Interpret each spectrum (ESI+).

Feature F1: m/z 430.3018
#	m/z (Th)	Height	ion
1	87.044	8	C4H7O2+
2	89.060	100	C4H9O2+
3	101.060	6	C5H9O2+
4	103.039	1
5	103.076	18	C5H11O2+
6	107.071	3
7	117.055	2
8	117.091	5	C6H13O2+
9	129.091	1
10	131.071	3
11	133.086	70
12	147.102	20	C7H15O3+
13	161.118	2
14	177.113	11	C8H17O4+
15	191.128	8	C9H19O4+
16	195.123	2
17	205.144	3
18	214.217	2
19	221.138	1
20	235.155	2
21	239.149	4	C10H23O6+ (C9H21NO3 lost)
22	249.170	1
23	253.165	2
24	255.113	2
25	273.124	11
26	297.191	3
27	355.233	2
28	413.275	9	C19H41O9+ (NH3 lost)
Result: Ion C19H44NO9+, likely [M+NH4]+ of C19H40O9; structure open. Likely class: Organooxygen compounds. RT 294 s.

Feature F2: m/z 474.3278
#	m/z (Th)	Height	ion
1	85.065	2
2	87.044	12	C4H7O2+
3	89.060	100	C4H9O2+
4	101.060	6	C5H9O2+
5	103.039	5	C4H7O3+
6	103.076	16	C5H11O2+
7	107.071	3
8	117.055	15	C5H9O3+
9	117.091	3
10	129.092	2
11	131.071	8	C6H11O3+
12	133.086	60
13	145.086	2
14	147.102	18	C7H15O3+
15	161.117	2
16	175.097	2
17	177.113	11	C8H17O4+
18	191.128	10	C9H19O4+
19	205.144	2
20	235.155	2
21	249.171	1
22	253.165	2
23	297.191	1
24	299.102	2
25	317.114	3
26	331.130	3
27	399.260	2
28	457.304	4
Result: Ion C21H48NO10+, likely [M+NH4]+ of C21H44O10; structure open. Likely class: Organooxygen compounds. RT 302 s.
Ranked candidates for C21H44O10 [M+NH4]+: CCOCCOCCOCCOCCOCCOCCOCCOCCOCCOC (12%); none of these (88%)

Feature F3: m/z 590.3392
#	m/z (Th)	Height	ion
1	85.029	3
2	87.044	18	C4H7O2+
3	89.060	15	C4H9O2+
4	95.049	3
5	101.060	10	C5H9O2+
6	103.039	50	C4H7O3+
7	103.076	4	C5H11O2+
8	107.070	3
9	109.065	3
10	111.044	3
11	113.060	4	C6H9O2+
12	116.071	2
13	117.055	100	C5H9O3+
14	127.076	4
15	131.071	5	C6H11O3+
16	133.086	12
17	147.065	7	C6H11O4+
18	147.102	3
19	151.076	3
20	157.050	4	C7H9O4+
21	161.081	14	C7H13O4+
22	169.086	3
23	177.112	3
24	191.091	3
25	207.123	2
26	249.133	3
27	558.201	2
28	590.346	23
Result: Ion C25H52NO14+, likely [M+NH4]+ of C25H48O14; structure open. Likely class: Carboxylic acids and derivatives. RT 304 s.
Ranked candidates for C25H48O14 [M+NH4]+: COC(=O)CCOCCOCCOCCOCCOCCOCCOCCOCCOCCOCC(=O)OC (26%); CCOC(=O)COCCOCCOCCOCCOCCOCCOCCOCCOCCOCC(=O)OC (in silico) (9%); COC(=O)COCCOCCOCCOCCOCCOCCOCCOCCOCCOCCOC(C)=O (8%); COC(=O)CCOCCOCCOCCOCCOCCOCCOCCOCCOCCOCCC(=O)O (5%); none of these (52%)

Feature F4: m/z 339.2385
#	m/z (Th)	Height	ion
1	81.070	4
2	83.049	3
3	85.065	2
4	87.044	7	C4H7O2+
5	89.060	100	C4H9O2+
6	99.044	2
7	99.081	5	C6H11O+
8	101.060	4
9	103.076	9	C5H11O2+
10	107.070	4
11	109.065	3
12	115.076	2
13	117.055	17	C5H9O3+
14	117.091	5	C6H13O2+
15	147.102	24	C7H15O3+ (C9H20O4 lost)
16	173.096	3
17	187.112	3
18	205.144	4
19	215.107	3
20	229.123	3
21	233.117	3
22	261.113	3
23	275.129	4
24	293.140	3
25	303.124	3
26	303.160	3
27	321.134	4
28	321.175	2
Result: Ion C16H35O7+, likely [M+H]+ of C16H34O7; structure open. Likely class: Organooxygen compounds. RT 306 s.

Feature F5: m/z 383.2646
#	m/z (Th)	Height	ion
1	75.044	81	C3H7O2+
2	81.070	6	C6H9+
3	83.049	6	C5H7O+
4	85.065	8	C5H9O+
5	87.044	7	C4H7O2+
6	89.060	38	C4H9O2+
7	91.039	9	C3H7O3+
8	95.049	6	C6H7O+
9	97.065	28	C6H9O+
10	99.044	6	C5H7O2+
11	99.081	22	C6H11O+
12	101.060	8	C5H9O2+
13	103.076	22	C5H11O2+
14	109.065	6	C7H9O+
15	113.060	32	C6H9O2+
16	115.076	67	C6H11O2+
17	117.055	81	C5H9O3+
18	117.091	33	C6H13O2+
19	119.086	5	C9H11+
20	126.092	12
21	131.071	9	C6H11O3+
22	133.086	100
23	147.102	11	C7H15O3+
24	173.118	36	C9H17O3+
25	191.128	33	C9H19O4+ (C9H20O4 lost)
26	249.170	11	C12H25O5+ (C6H14O3 lost)
27	365.169	5
28	383.263	14	precursor
Result: Ion C18H39O8+, likely [M+H]+ of C18H38O8; structure open. Likely class: Organooxygen compounds. RT 307 s.

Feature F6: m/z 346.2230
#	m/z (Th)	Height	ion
1	81.070	19	C6H9+
2	85.029	100	C4H5O2+
3	86.097	11	C5H12N+
4	93.070	16	C7H9+
5	95.086	13	C7H11+
6	99.044	23	C5H7O2+
7	100.040	10	C4H6NO2+
8	101.060	18	C5H9O2+
9	105.070	10	C8H9+
10	107.086	12	C8H11+
11	115.076	11	C6H11O2+
12	121.101	28	C9H13+
13	128.034	27	C5H6NO3+
14	139.112	41	C9H15O+
15	146.045	55	C5H8NO4+
16	151.074	21
17	165.090	19
18	203.128	82	C10H19O4+ (C7H13NO2 lost)
19	233.118	12	C14H17O3+ (C3H15NO3 lost)
20	265.144	13	C15H21O4+ (C2H11NO2 lost)
21	274.135	16
22	286.203	17
23	287.150	25	C14H23O6+ (C3H9N lost)
24	293.139	17
25	311.113	13
26	311.150	19
27	328.192	18
28	346.225	92	precursor
Result: Lipid: CAR 10:1;O2 (C17H31NO6, [M+H]+). Only the carbons, unsaturation and extra oxygens of the chain are known. RT 310 s.

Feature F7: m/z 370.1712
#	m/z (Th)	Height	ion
1	87.044	2
2	89.060	6	C4H9O2+
3	99.044	1
4	101.060	4	C5H9O2+
5	103.039	25	C4H7O3+
6	103.075	2
7	115.076	13	C6H11O2+
8	117.055	100	C5H9O3+
9	117.091	2
10	129.055	19	C6H9O3+
11	131.070	3
12	133.086	7
13	161.081	3
14	219.087	5	C9H15O6+ (C5H13NO4 lost)
15	321.191	1
16	353.150	1
17	353.218	2
Result: Ion C14H28NO10+, likely [M+NH4]+ of C14H24O10; structure open. Likely class: Carboxylic acids and derivatives. RT 315 s.

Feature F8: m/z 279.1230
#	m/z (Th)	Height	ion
1	86.097	22
2	101.060	54	C5H9O2+ (C10H10O3 lost)
3	115.075	6	C6H11O2+ (C9H8O3 lost)
4	117.055	30	C5H9O3+ (C10H10O2 lost)
5	119.086	6	C9H11+ (C6H8O5 lost)
6	131.086	6	C10H11+ (C5H8O5 lost)
7	145.101	10	C11H13+ (C4H6O5 lost)
8	149.024	7	C8H5O3+ (C7H14O2 lost)
9	159.081	7	C11H11O+ (C4H8O4 lost)
10	159.117	8	C12H15+ (C3H4O5 lost)
11	173.060	7	C11H9O2+ (C4H10O3 lost)
12	173.096	11	C12H13O+ (C3H6O4 lost)
13	187.112	11	C13H15O+ (C2H4O4 lost)
14	189.055	10	C11H9O3+ (C4H10O2 lost)
15	191.070	11	C11H11O3+ (C4H8O2 lost)
16	201.055	18	C12H9O3+ (C3H10O2 lost)
17	201.091	7	C13H13O2+ (C2H6O3 lost)
18	205.123	7	C13H17O2+ (C2H2O3 lost)
19	207.066	62	C11H11O4+ (C4H8O lost)
20	215.107	16	C14H15O2+ (CH2O2 + H2O lost)
21	219.066	58	C12H11O4+ (C3H8O lost)
22	219.099	9
23	233.117	16	C14H17O3+ (CH2O2 lost)
24	233.152	6
25	243.102	30	C15H15O3+ (2 H2O lost)
26	261.112	100	C15H17O4+ (H2O lost)
27	261.148	9
28	279.123	41	precursor
Result: Formula C15H18O5 ([M+H]+), rings plus double bonds: 7. No structure assigned. RT 316 s.

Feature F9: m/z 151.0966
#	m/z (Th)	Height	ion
1	79.055	2
2	81.070	5
3	87.004	2
4	89.060	100	C4H9O2+ (C2H6O2 lost)
5	91.054	3
6	93.070	3
7	95.049	2
8	95.086	7
9	105.070	6
10	107.070	4
11	107.086	3
12	109.065	5
13	109.101	3
14	113.964	1
15	123.081	13
16	123.117	2
17	130.086	1
18	133.065	2
19	133.086	3
20	133.101	2
21	141.091	3
22	151.097	4	precursor
Result: Composition C6H15O4+; not identified further. Likely class: Organooxygen compounds. May be an in-source fragment. RT 317 s.

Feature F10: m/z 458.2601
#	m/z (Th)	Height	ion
1	86.097	3
2	87.044	14	C4H7O2+
3	89.060	21	C4H9O2+
4	95.050	3
5	99.044	10	C5H7O2+
6	101.060	47	C5H9O2+
7	103.039	58	C4H7O3+
8	103.075	4	C5H11O2+
9	104.107	12
10	113.060	100	C6H9O2+
11	117.055	86	C5H9O3+
12	129.055	4	C6H9O3+
13	131.070	10	C6H11O3+
14	133.086	17
15	141.091	14	C8H13O2+
16	147.066	7	C6H11O4+
17	161.081	10	C7H13O4+
18	164.071	11	C9H10NO2+
19	175.098	3
20	177.113	4	C8H17O4+
21	184.074	15	C9H12O4+•
22	196.097	9	C10H14NO3+
23	202.181	3
24	249.136	3
25	291.146	3
26	351.202	3
27	394.202	3
28	426.226	5
Result: Ion C19H40NO11+, likely [M+NH4]+ of C19H36O11; structure open. RT 318 s.

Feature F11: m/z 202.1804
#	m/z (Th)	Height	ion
1	90.055	26	C3H8NO2+ (C8H16 lost)
2	110.097	2	C7H12N+ (C4H12O2 lost)
3	138.091	6
4	140.107	1
5	142.159	43	C9H20N+ (C2H4O2 lost)
6	160.076	2
7	170.118	4
8	174.092	3
9	202.180	100	precursor
Result: Ion C11H24NO2+, likely [M+H]+ of C11H23NO2; structure open. Likely class: Carboxylic acids and derivatives. RT 318 s.
Ranked candidates for C11H23NO2 [M+H]+: CCCCCC(CC)NC(C)C(=O)O (6%); 3-(octylamino)propanoic acid, CCCCCCCCNCCC(=O)O (4%); none of these (90%)

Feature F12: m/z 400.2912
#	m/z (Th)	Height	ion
1	87.044	3
2	89.060	57	C4H9O2+
3	101.060	1
4	103.075	5	C5H11O2+
5	105.091	2
6	107.070	1
7	117.055	6	C5H9O3+
8	117.091	4
9	131.071	1
10	133.086	100
11	147.102	2
12	151.097	1
13	175.133	1
14	191.128	17	C9H19O4+
15	209.139	1
16	249.170	4
17	383.265	6	C18H39O8+ (NH3 lost)
Result: Ion C18H42NO8+, likely [M+NH4]+ of C18H38O8; structure open. Likely class: Organooxygen compounds. RT 319 s.
Ranked candidates for C18H38O8 [M+NH4]+: CC(O)COC(C)COC(C)COC(C)COCCOCCOCCO (in silico) (7%); CC(CO)OCC(C)OCC(C)OCC(C)OCCOCCOCCO (in silico) (6%); none of these (87%)

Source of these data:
Source given for the study: environmental samples
Instrument: Q Exactive
Material: coastal water dissolved organic matter (PPL extract)
Title: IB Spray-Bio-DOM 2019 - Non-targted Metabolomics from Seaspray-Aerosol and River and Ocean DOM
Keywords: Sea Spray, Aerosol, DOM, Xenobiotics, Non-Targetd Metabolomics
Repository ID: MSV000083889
